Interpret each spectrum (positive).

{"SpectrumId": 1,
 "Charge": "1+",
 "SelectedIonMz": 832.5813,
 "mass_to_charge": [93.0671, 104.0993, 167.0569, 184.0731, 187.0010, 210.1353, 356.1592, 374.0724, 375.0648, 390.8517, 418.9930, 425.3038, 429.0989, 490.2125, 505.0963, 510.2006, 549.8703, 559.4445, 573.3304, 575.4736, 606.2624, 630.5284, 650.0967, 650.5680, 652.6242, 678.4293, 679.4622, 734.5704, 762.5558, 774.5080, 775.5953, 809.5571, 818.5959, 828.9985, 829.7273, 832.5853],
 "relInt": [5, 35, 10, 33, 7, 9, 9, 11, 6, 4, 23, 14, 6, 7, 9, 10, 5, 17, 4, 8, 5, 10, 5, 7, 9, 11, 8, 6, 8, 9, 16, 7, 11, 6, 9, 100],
 "label": ["", "", "C8H9NO3+•", "C5H15NO4P+", "", "", "C17H27NO5P+", "", "", "", "", "", "", "C26H35O7P+•", "", "", "", "", "C33H50O6P+", "", "", "", "", "C40H76NO5+", "", "", "C39H68O7P+", "", "", "C44H73NO8P+ (C4H10 lost)", "", "", "", "", "", "C48H83NO8P+ precursor"]}
Annotation: Lipid: PC 40:7 (C48H82NO8P, [M+H]+). It comes off at 652 s.

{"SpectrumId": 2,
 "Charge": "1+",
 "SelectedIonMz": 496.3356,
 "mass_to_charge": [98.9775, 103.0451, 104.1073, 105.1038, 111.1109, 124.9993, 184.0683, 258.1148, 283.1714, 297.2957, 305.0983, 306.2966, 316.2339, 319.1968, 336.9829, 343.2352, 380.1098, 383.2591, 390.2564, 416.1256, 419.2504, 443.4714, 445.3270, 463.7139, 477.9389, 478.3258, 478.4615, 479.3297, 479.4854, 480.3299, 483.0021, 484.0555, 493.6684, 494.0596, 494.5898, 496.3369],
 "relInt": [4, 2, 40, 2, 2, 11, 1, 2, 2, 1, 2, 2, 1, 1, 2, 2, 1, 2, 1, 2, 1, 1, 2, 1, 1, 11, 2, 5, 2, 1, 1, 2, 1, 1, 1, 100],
 "label": ["", "", "C5H14NO+", "", "", "C2H6O4P+", "", "", "", "", "", "", "", "", "", "", "", "", "", "", "", "", "", "", "", "C24H49NO6P+ (H2O lost)", "", "", "", "", "", "", "", "", "", "C24H51NO7P+ precursor"]}
Annotation: Composition C24H51NO7P+; not identified further. It comes off at 613 s.

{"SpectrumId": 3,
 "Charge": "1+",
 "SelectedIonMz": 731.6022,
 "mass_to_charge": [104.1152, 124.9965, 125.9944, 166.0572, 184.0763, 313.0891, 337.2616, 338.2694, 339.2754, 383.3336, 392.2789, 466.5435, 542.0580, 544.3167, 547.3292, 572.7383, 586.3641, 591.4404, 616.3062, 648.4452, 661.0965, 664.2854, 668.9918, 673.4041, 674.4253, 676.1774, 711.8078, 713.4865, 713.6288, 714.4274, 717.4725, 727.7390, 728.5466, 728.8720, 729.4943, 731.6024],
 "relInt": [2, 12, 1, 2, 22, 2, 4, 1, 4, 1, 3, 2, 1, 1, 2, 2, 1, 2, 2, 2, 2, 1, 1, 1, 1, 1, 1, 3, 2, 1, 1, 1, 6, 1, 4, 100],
 "label": ["", "C4HN2O3+", "CH5NO4P+", "", "", "", "", "", "", "", "", "", "", "", "", "", "", "", "", "", "", "", "", "", "", "", "", "", "", "", "", "", "", "", "", "C41H84N2O6P+ precursor"]}
Annotation: Composition C41H84N2O6P+; not identified further. It comes off at 672 s.

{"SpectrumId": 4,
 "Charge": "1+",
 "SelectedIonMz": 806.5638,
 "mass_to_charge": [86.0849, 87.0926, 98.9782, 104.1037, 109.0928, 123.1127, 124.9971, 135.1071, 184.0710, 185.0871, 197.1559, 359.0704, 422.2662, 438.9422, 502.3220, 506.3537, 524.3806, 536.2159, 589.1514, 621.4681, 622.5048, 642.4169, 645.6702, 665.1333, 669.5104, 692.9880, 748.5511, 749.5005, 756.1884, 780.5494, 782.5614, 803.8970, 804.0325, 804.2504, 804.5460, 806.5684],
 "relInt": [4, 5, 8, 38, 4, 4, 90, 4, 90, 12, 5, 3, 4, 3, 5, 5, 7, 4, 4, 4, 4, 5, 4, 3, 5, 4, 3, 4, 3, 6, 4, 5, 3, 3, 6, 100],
 "label": ["", "", "", "", "", "", "", "", "C5H15NO4P+", "", "", "", "", "", "", "", "", "", "", "", "", "", "", "", "", "", "", "", "", "C44H79NO8P+ (C2H2 lost)", "", "", "", "", "", "C46H81NO8P+ precursor"]}
Annotation: PC 38:6, C46H80NO8P, [M+H]+; phosphatidylcholine by its class-specific fragments. It comes off at 627 s.

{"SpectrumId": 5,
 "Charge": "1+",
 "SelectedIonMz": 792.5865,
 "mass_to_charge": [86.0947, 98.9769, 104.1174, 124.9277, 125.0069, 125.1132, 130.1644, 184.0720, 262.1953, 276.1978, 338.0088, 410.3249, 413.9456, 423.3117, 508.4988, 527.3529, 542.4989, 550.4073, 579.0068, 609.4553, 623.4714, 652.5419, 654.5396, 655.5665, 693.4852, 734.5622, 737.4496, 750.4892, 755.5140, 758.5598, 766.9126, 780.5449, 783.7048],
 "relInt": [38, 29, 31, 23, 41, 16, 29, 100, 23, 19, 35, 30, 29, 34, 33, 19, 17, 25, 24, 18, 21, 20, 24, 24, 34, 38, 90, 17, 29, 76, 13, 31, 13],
 "label": ["", "", "", "", "", "", "", "C5H15NO4P+", "", "", "", "C24H44NO4+", "", "", "", "", "", "", "", "", "", "C39H75NO4P+", "", "C43H75O4+", "C40H70O7P+ (C6H13N lost)", "C44H79O6P+•", "", "", "", "C46H79O6P+•", "", "", ""]}
Annotation: Level 3: PC O-38:6 | C46H82NO7P | [M+H]+. It comes off at 688 s.

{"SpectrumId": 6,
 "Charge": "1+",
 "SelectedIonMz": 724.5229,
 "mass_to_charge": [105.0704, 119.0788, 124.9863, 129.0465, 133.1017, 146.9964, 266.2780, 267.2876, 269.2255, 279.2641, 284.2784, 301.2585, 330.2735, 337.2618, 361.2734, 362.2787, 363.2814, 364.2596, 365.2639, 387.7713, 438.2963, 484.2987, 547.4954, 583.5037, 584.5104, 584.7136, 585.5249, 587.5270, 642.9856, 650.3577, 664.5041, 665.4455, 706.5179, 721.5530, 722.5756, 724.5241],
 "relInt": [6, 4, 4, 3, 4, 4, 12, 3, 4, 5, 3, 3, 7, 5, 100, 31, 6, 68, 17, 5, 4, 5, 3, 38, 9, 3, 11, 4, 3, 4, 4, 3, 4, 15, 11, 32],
 "label": ["C8H9+", "", "", "", "C10H13+", "", "", "", "", "", "", "", "", "", "C23H37O3+", "", "", "", "", "", "", "", "", "C39H67O3+", "C35H71NO3P+", "", "C39H69O3+", "", "", "", "", "", "C41H73NO6P+ (H2O lost)", "", "", "C41H75NO7P+ precursor"]}
Annotation: Likely formula C41H74NO7P ([M+H]+, ion C41H75NO7P+). Likely class: Glycerophospholipids. It comes off at 625 s.

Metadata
Organism: Homo sapiens
Mass spectrometer: micrOTOF-Q II
Study design: Metabolomics and lipidomics of cells infected with SARS-CoV-2 to find biomarkers of the inflammatory condition.
Method: HPLC-MS, micrOTOF-Q II
Dataset: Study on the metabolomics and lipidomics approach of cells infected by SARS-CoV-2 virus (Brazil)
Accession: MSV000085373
